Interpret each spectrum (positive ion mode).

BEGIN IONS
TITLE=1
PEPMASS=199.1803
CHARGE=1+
55.0547 49 C4H7+
56.0500 44 C3H6N+
57.0341 317 C3H5O+
57.0704 45 C4H9+
68.0500 28
69.0338 60 C4H5O+
69.0703 80 C5H9+
72.0448 85 C3H6NO+
74.0970 999 C4H12N+
75.1000 48
81.0449 46 C4H5N2+
81.0701 41 C6H9+
83.0861 120 C6H11+
84.0445 27
95.0608 28
98.0715 46
100.0760 272 C5H10NO+ (loss of C6H13N)
126.0157 77
129.0696 26
131.0853 31
145.1002 69
146.0802 49
152.0316 136
157.1007 36
159.1160 49
164.0317 40
173.1322 32
199.1804 196 C11H23N2O+ (precursor)
END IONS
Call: Ion C11H23N2O+, likely [M+H]+ of C11H22N2O; structure open. Likely class: Organic carbonic acids and derivatives. Estimated probability 0.97. RT 6 s.
Possible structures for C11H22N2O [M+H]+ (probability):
  3-cyclohexyl-1,1-diethylurea, CCN(CC)C(=O)NC1CCCCC1: 20%
  not listed: 80%

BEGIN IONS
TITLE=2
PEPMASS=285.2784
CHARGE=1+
55.0550 180 C4H7+
57.0706 999 C4H9+
69.0705 479 C5H9+
71.0862 461 C5H11+
75.0445 125 C3H7O2+
81.0704 287 C6H9+
83.0859 176 C6H11+
85.1014 225 C6H13+
89.0602 245
95.0861 364 C7H11+
107.0860 147 C8H11+
109.1013 197 C8H13+
121.1011 137
133.1009 146
135.1173 118 C10H15+
147.0800 138
149.0960 140
155.0861 133
159.1166 112
197.1318 129
213.1267 280
225.1267 132
227.1428 146
239.1800 390
268.9785 251
269.1897 127
270.9754 661
271.9764 116
END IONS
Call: Ion C18H37O2+, likely [M+H]+ of C18H36O2; structure open. Estimated probability 0.94. RT 7 s.

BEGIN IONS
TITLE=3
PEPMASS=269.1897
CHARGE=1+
57.0705 761 C4H9+
67.0549 356 C5H7+
69.0705 782 C5H9+
71.0861 528 C5H11+
73.0474 478
81.0703 662 C6H9+
83.0862 381 C6H11+
95.0860 592 C7H11+
107.0860 444 C8H11+
109.1013 850 C8H13+
119.0857 466 C9H11+
121.1016 446
131.0856 429
133.1014 502
143.0856 410 C11H11+
145.1011 437
147.0803 586
147.1172 398 C11H15+
149.0959 795
159.1166 610
171.0805 446 C12H11O+ (loss of C7H14)
171.1165 528 C13H15+ (loss of C6H10O)
173.1328 711 C13H17+ (loss of C6H8O)
185.0975 348 C13H13O+ (loss of C6H12)
209.1322 489 C16H17+ (loss of C3H8O)
213.1264 466
219.9021 455
269.1896 999 C19H25O+ (precursor)
END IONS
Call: Composition C19H25O+; not identified further. May be an in-source fragment. Estimated probability 0.99. RT 7 s.

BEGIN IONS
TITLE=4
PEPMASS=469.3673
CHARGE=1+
67.0548 166 C5H7+
69.0704 191 C5H9+
81.0703 212 C6H9+
93.0704 353 C7H9+
95.0859 509 C7H11+
99.0806 187 C6H11O+
107.0858 642 C8H11+
109.1014 608 C8H13+
119.0857 330 C9H11+
121.1013 575
123.1170 277 C9H15+
133.1011 337
135.1169 999 C10H15+
137.1325 165 C10H17+
145.1010 208
147.1163 252 C11H15+
149.1322 174 C11H17+
159.1171 245
161.1319 310 C12H17+
163.1481 160 C12H19+
173.1328 204 C13H17+
175.1480 157 C13H19+
229.1945 133
367.3020 228
381.2786 280 C26H37O2+ (loss of C5H12O)
419.3298 178
437.3412 346 C30H45O2+ (loss of CH4O)
469.3689 231 C31H49O3+ (precursor)
END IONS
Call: Composition C31H49O3+; not identified further. Estimated probability 1.00. RT 20 s.

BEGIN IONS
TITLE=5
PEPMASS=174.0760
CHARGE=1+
56.0502 437 C3H6N+
57.0341 999 C3H5O+
59.0498 209 C3H7O+
72.0450 102 C3H6NO+
81.0702 100 C6H9+ (loss of CH3NO4)
86.0603 105 C4H8NO+ (loss of C3H4O3)
87.0444 96 C4H7O2+ (loss of C3H5NO2)
88.0219 276
91.0545 104
95.0856 105
104.0709 293 C4H10NO2+ (loss of C3H2O2)
105.0548 103 C4H9O3+ (loss of C3H3NO)
105.0703 141
107.0860 157
110.0600 93 C6H8NO+ (loss of CH2O2 + H2O)
119.0854 170
121.1014 189
128.0708 206 C6H10NO2+ (loss of CH2O2)
131.0855 152
132.0653 266 C5H10NO3+ (loss of C2H2O)
132.0795 237
132.0893 97
133.1013 145
146.0812 381 C6H12NO3+ (loss of CO)
148.0964 463
149.0228 96
158.0808 189
174.0763 538 C7H12NO4+ (precursor)
END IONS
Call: Composition C7H12NO4+; not identified further. Estimated probability 0.98. RT 22 s.
Possible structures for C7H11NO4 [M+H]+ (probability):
  2-(2-oxobutanoylamino)propanoic acid, CCC(=O)C(=O)NC(C)C(=O)O: 12%
  not listed: 88%

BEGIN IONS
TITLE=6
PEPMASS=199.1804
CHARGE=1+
55.0549 86 C4H7+
56.0501 32
57.0342 289 C3H5O+
57.0704 48 C4H9+
69.0339 54 C4H5O+
69.0704 81 C5H9+
72.0450 95 C3H6NO+
74.0970 999 C4H12N+
75.1002 56
81.0450 50 C4H5N2+
83.0861 87 C6H11+
95.0859 38
97.1013 30
98.0716 69
100.0761 298 C5H10NO+ (loss of C6H13N)
111.1169 29
113.0603 27
114.0549 26
117.1024 25
126.0160 96
131.0854 32
145.1009 59
146.0811 51
152.0319 155
157.1015 31
159.1170 52
164.0315 67
199.1811 161 C11H23N2O+ (precursor)
END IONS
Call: Ion C11H23N2O+, likely [M+H]+ of C11H22N2O; structure open. Likely class: Organic carbonic acids and derivatives. Estimated probability 0.96. RT 28 s.
Possible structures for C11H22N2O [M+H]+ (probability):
  3-cyclohexyl-1,1-diethylurea, CCN(CC)C(=O)NC1CCCCC1: 19%
  not listed: 81%

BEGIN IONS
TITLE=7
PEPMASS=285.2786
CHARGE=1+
55.0548 344 C4H7+
57.0705 999 C4H9+
69.0704 481 C5H9+
71.0859 661 C5H11+
81.0703 284 C6H9+
83.0860 213 C6H11+
85.1012 355 C6H13+
89.0600 212
93.0698 189 C7H9+
95.0859 206 C7H11+
97.1012 167 C7H13+
103.0753 168 C5H11O2+
109.1011 315 C8H13+
121.0644 168
133.1009 245
147.0799 220
159.1166 210
171.0802 164
173.1321 178
197.1320 269
213.1266 253
225.1271 187
227.1432 185
239.1778 382
268.9775 300
269.1909 185
269.9760 167
270.9740 805
END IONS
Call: Ion C18H37O2+, likely [M+H]+ of C18H36O2; structure open. Estimated probability 0.94. RT 30 s.

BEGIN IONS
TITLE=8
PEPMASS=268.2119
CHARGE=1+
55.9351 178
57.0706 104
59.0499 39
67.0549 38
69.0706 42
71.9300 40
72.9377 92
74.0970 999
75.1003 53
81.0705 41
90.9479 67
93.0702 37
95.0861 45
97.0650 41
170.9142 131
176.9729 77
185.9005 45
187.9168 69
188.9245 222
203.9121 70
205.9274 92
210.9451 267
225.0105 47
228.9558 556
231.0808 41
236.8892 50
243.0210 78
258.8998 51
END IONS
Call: Unassigned. RT 35 s.

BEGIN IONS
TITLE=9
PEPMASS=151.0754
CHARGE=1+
55.0185 264 C3H3O+ (loss of C6H8O)
55.9350 244
67.0548 392 C5H7+ (loss of C4H4O2)
70.9424 285
79.0548 699 C6H7+ (loss of C3H4O2)
81.0704 549 C6H9+ (loss of C3H2O2)
82.9337 578
91.0546 321 C7H7+ (loss of C2H4O2)
93.0703 673 C7H9+ (loss of C2H2O2)
95.0496 711 C6H7O+ (loss of C3H4O)
95.0859 541 C7H11+ (loss of C2O2)
97.0651 264 C6H9O+ (loss of C3H2O)
105.0700 590 C8H9+ (loss of CH2O2)
107.0495 374 C7H7O+ (loss of C2H4O)
107.0858 999 C8H11+ (loss of CO2)
109.0650 859 C7H9O+ (loss of C2H2O)
109.1013 262
111.0443 605 C6H7O2+ (loss of C3H4)
111.0806 398
111.9686 320
118.9544 296
123.0805 522
125.0600 433 C7H9O2+ (loss of C2H2)
133.0645 211 C9H9O+ (loss of H2O)
135.0808 241
141.9703 368
147.9570 272
151.0749 578 C9H11O2+ (precursor)
END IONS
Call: Composition C9H11O2+; not identified further. Estimated probability 1.00. RT 53 s.

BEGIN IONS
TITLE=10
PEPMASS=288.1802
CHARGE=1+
55.9351 173
57.0706 110 C4H9+
72.9377 62
74.0970 999
81.0702 47 C6H9+
83.0495 47 C5H7O+
90.9482 80
95.0494 56 C6H7O+
95.0857 60 C7H11+
97.0648 50 C6H9O+
109.0649 48 C7H9O+
116.9636 63
123.0802 46
135.9453 76
153.9553 48
156.1018 133 C8H14NO2+
161.9610 93
176.1062 76
179.9723 92
221.9819 50
243.9668 91
245.0437 61
265.8945 187
266.8956 51
266.9813 46
267.8829 234
268.8905 137
285.8937 141
END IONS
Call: Composition C14H26NO5+; not identified further. Estimated probability 0.97. RT 54 s.

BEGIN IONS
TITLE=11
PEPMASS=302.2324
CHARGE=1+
55.9351 47
57.0705 88 C4H9+
62.0607 30
72.9378 29
74.0970 999 C4H12N+
75.1004 54
81.0704 46 C6H9+
86.0603 36
90.9480 31
95.0860 28
102.0916 334 C5H12NO+
103.0948 23
112.0757 37
123.1169 100 C9H15+
130.0866 33
172.0972 28
180.8884 21
190.8726 23
194.9648 25
197.8912 23
208.8826 89
226.8935 124
230.9424 35
241.8847 24
246.9372 26
253.8815 36
263.8922 25
274.9321 200
END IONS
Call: Composition C16H32NO4+; not identified further. Estimated probability 0.96. RT 56 s.

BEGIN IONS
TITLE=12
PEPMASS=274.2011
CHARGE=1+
55.9351 87
57.0706 100 C4H9+
69.0705 22
72.9378 42
74.0970 999
75.1003 41
81.0705 30
84.0450 23
85.0402 25
90.9481 29
95.0493 33
130.9787 34
137.0235 26
158.9739 42
166.9706 58
176.0821 26
176.9848 78
180.8881 33
197.8908 49
208.8829 69
215.9013 38
224.9267 28
226.8938 109
230.9421 100
246.9371 78
251.0291 27
252.8718 40
253.8802 67
END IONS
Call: Composition C14H28NO4+; not identified further. Estimated probability 0.96. RT 57 s.

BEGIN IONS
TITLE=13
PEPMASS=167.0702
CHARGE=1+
55.9351 260
79.0548 280 C6H7+ (loss of C3H4O3)
81.0704 655 C6H9+ (loss of C3H2O3)
84.9602 181
93.0703 399 C7H9+ (loss of C2H2O3)
95.0495 190 C6H7O+ (loss of C3H4O2)
95.0859 351 C7H11+ (loss of C2O3)
97.0652 280 C6H9O+ (loss of C3H2O2)
99.0444 200 C5H7O2+ (loss of C4H4O)
105.0701 172 C8H9+ (loss of CH2O3)
107.0858 525
108.0809 173
109.0651 999 C7H9O+ (loss of C2H2O2)
110.0967 211
111.0445 220 C6H7O2+ (loss of C3H4O)
111.0807 197 C7H11O+ (loss of C2O2)
116.9663 184
121.0285 257 C7H5O2+ (loss of C2H6O)
121.0650 409 C8H9O+ (loss of CH2O2)
121.1014 429
123.0806 710
125.0598 445 C7H9O2+ (loss of C2H2O)
128.9508 794
139.0753 228 C8H11O2+ (loss of CO)
146.9613 441
149.0597 643 C9H9O2+ (loss of H2O)
151.0753 234
167.0699 305 C9H11O3+ (precursor)
END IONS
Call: Composition C9H11O3+; not identified further. Estimated probability 1.00. RT 57 s.

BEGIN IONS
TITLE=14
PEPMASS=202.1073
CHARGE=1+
55.0549 150 C4H7+
55.9351 277
57.0342 151 C3H5O+
69.0705 591 C5H9+
71.9298 93
72.9377 142
80.0267 999 C5H4O+•
81.0705 119 C6H9+
83.0495 160 C5H7O+
83.0862 91 C6H11+
90.9479 157
97.0078 87
101.0599 207 C5H9O2+
105.0702 98 C8H9+ (loss of CH7NO4)
111.0443 245 C6H7O2+ (loss of C3H9NO2)
120.0574 429 C8H8O+•
122.0547 117
125.0599 269 C7H9O2+ (loss of C2H7NO2)
128.9507 113
139.0755 106 C8H11O2+ (loss of CH5NO2)
149.0597 95 C9H9O2+ (loss of 2 H2O + NH3)
160.0757 128
161.0380 137
167.0701 151 C9H11O3+ (loss of H2O + NH3)
176.9729 151
178.9698 162
185.0391 174
185.0824 152
END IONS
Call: Composition C9H16NO4+; not identified further. Estimated probability 0.97. RT 64 s.

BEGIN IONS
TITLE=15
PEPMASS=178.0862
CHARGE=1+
55.9351 170
79.0546 195 C6H7+ (loss of C4H5NO2)
81.0704 188 C6H9+ (loss of C4H3NO2)
91.0546 189 C7H7+ (loss of C3H5NO2)
93.0703 454 C7H9+ (loss of C3H3NO2)
95.0495 290 C6H7O+ (loss of C4H5NO)
95.0860 165 C7H11+ (loss of C3HNO2)
97.0651 146 C6H9O+ (loss of C4H3NO)
99.0443 153 C5H7O2+ (loss of C5H5N)
105.0702 231 C8H9+ (loss of C2H3NO2)
107.0859 365 C8H11+ (loss of C2HNO2)
109.0651 186 C7H9O+ (loss of C3H3NO)
119.0857 165 C9H11+ (loss of CHNO2)
121.0650 370 C8H9O+ (loss of C2H3NO)
121.1013 177
123.0441 244 C7H7O2+ (loss of C3H5N)
133.0648 225 C9H9O+ (loss of CH3NO)
133.1013 159
135.0804 599
136.0753 151 C8H10NO+ (loss of C2H2O)
137.0596 174 C8H9O2+ (loss of C2H3N)
139.0754 178 C8H11O2+ (loss of C2HN)
146.0600 172 C9H8NO+ (loss of CH4O)
161.0597 605 C10H9O2+ (loss of NH3)
163.0753 250
172.9522 172
174.9849 535
178.0860 999 C10H12NO2+ (precursor)
END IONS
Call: Composition C10H12NO2+; not identified further. Estimated probability 0.95. RT 65 s.

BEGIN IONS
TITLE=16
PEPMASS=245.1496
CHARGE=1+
55.9351 125
71.9299 45
72.9378 65
81.0703 71 C6H9+
83.0860 55 C6H11+
90.9482 70
95.0859 32
98.0970 56 C6H12N+
99.0447 36
105.9351 52
109.0650 41 C7H9O+
116.9637 36
118.9426 40
126.0915 999 C7H12NO+
127.0950 76
144.1019 224 C7H14NO2+
149.9610 140
157.9662 31
167.9718 78
168.1017 112 C9H14NO2+ (loss of C2H7NO2)
170.0033 80
175.9767 36
186.1128 38
199.9286 53
202.9885 32
217.0666 33
222.9471 36
224.9271 173
END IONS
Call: Composition C11H21N2O4+; not identified further. Likely class: Carboxylic acids and derivatives. Estimated probability 0.94. RT 74 s.

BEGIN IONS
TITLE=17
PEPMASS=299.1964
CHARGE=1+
55.9351 91
57.0706 97 C4H9+
70.0657 137 C4H8N+
72.9376 44
74.0970 999 C4H12N+
81.0705 46 C6H9+
83.0496 51 C5H7O+
89.0602 159
90.9480 49
93.0703 29
95.0499 33
95.0861 41 C7H11+
102.0917 58 C5H12NO+
107.0860 30
109.0652 34
116.0708 66 C5H10NO2+
121.0286 69 C7H5O2+
133.0861 58
133.1009 39
135.0804 28
149.0961 31
159.1171 36
165.0910 40 C10H13O2+
165.9918 29
184.1333 67 C10H18NO2+
274.9328 48
276.8986 50
299.1978 50 C15H27N2O4+ (precursor)
END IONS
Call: Ion C15H27N2O4+, likely [M+H]+ of C15H26N2O4; structure open. Estimated probability 0.85. RT 76 s.

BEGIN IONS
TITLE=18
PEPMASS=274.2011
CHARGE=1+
55.9351 43
57.0706 102 C4H9+
72.9377 30
74.0970 999
75.1003 41
114.9840 24
121.0287 36
130.9791 36
148.9899 20
158.9738 33
176.9845 81
226.8937 30
230.9424 31
246.9370 21
END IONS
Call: Composition C14H28NO4+; not identified further. Estimated probability 0.96. RT 85 s.

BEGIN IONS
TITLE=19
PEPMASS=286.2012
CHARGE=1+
55.9351 96
57.0706 112 C4H9+
59.0498 70 C3H7O+
69.0705 73 C5H9+
71.0498 97 C4H7O+
72.9377 57
74.0970 999 C4H12N+
81.0704 46 C6H9+
83.0497 63 C5H7O+
90.9483 93
95.0859 52 C7H11+
107.0858 47 C8H11+
113.9644 43
116.9636 173
120.0558 144
121.0285 54 C7H5O2+
123.0807 50
134.9740 93
158.9738 41
160.9899 48
162.0763 125 C6H12NO4+
165.0906 47
176.9850 138
190.0975 323
203.0002 57
204.1130 100
245.0438 70
286.2013 90 C15H28NO4+ (precursor)
END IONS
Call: Composition C15H28NO4+; not identified further. Estimated probability 0.93. RT 86 s.

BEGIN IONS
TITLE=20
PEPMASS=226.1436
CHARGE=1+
55.9351 247
81.0705 207 C6H9+
83.0497 170 C5H7O+
85.0653 999 C5H9O+
93.0703 284 C7H9+
95.0495 187 C6H7O+
95.0860 255 C7H11+
98.0968 276
99.0444 196 C5H7O2+
105.0702 162 C8H9+
107.0858 470 C8H11+
109.0650 260 C7H9O+
119.0857 177 C9H11+
121.0286 361 C7H5O2+
121.1014 252
123.0807 404
123.1171 289 C9H15+
135.0804 199
149.0961 399
163.0754 184 C10H11O2+ (loss of C2H9NO)
165.0911 204 C10H13O2+ (loss of C2H7NO)
166.1225 282 C10H16NO+ (loss of C2H4O2)
167.0706 177 C9H11O3+ (loss of C3H9N)
167.1067 213 C10H15O2+ (loss of C2H5NO)
168.1385 157 C10H18NO+ (loss of C2H2O2)
176.9735 149
181.0865 190 C10H13O3+ (loss of C2H7N)
204.9687 290
END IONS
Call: Composition C12H20NO3+; not identified further. Estimated probability 0.98. RT 90 s.

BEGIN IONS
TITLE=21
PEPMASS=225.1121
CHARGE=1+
56.0502 93
81.0705 122 C6H9+
85.0653 999 C5H9O+
93.0703 145 C7H9+
95.0860 104 C7H11+
98.0968 162
99.0444 142 C5H7O2+
105.0701 86 C8H9+
107.0859 263 C8H11+
109.0651 145 C7H9O+
119.0857 114 C9H11+
121.0650 93 C8H9O+
121.1013 130
123.0806 216
123.1170 132 C9H15+
125.0599 81 C7H9O2+
125.0961 99 C8H13O+
131.0856 89
135.0806 90
137.0961 82 C9H13O+ (loss of C3H4O3)
149.0961 280
163.0753 87 C10H11O2+ (loss of C2H6O2)
165.0909 143 C10H13O2+ (loss of C2H4O2)
166.1226 206
167.0704 115 C9H11O3+ (loss of C3H6O)
167.1067 171 C10H15O2+ (loss of C2H2O2)
181.0859 86 C10H13O3+ (loss of C2H4O)
204.9687 102
END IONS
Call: Composition C12H17O4+; not identified further. Estimated probability 0.99. RT 92 s.

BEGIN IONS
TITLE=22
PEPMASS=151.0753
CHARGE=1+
55.0185 111 C3H3O+ (loss of C6H8O)
55.0549 81 C4H7+ (loss of C5H4O2)
67.0549 249 C5H7+ (loss of C4H4O2)
69.0342 98 C4H5O+ (loss of C5H6O)
79.0548 321 C6H7+ (loss of C3H4O2)
81.0704 350 C6H9+ (loss of C3H2O2)
82.9338 74
83.0497 82 C5H7O+ (loss of C4H4O)
91.0547 159 C7H7+ (loss of C2H4O2)
93.0703 600 C7H9+ (loss of C2H2O2)
95.0496 660 C6H7O+ (loss of C3H4O)
95.0859 232 C7H11+ (loss of C2O2)
97.0652 80 C6H9O+ (loss of C3H2O)
105.0702 308 C8H9+ (loss of CH2O2)
107.0496 92 C7H7O+ (loss of C2H4O)
107.0858 855 C8H11+ (loss of CO2)
109.0651 999 C7H9O+ (loss of C2H2O)
109.1015 147
110.0686 80
111.0443 106 C6H7O2+ (loss of C3H4)
111.0807 291
111.9687 76
123.0806 496
125.0599 102 C7H9O2+ (loss of C2H2)
125.0963 118
133.0648 135 C9H9O+ (loss of H2O)
135.0805 293
151.0751 297 C9H11O2+ (precursor)
END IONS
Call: Composition C9H11O2+; not identified further. Estimated probability 1.00. RT 93 s.

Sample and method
Source given for the study: environmental samples
Instrument: Q Exactive HF
Preparation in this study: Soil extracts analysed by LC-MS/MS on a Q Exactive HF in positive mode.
Run details: method: positive mode LC-MS/MS, Q Exactive HF; material: forest soil; setting: forest
Data set: Tuebingen Forest Soil Meta-Metabolome
Tags: Soil, Meta-Metabolome
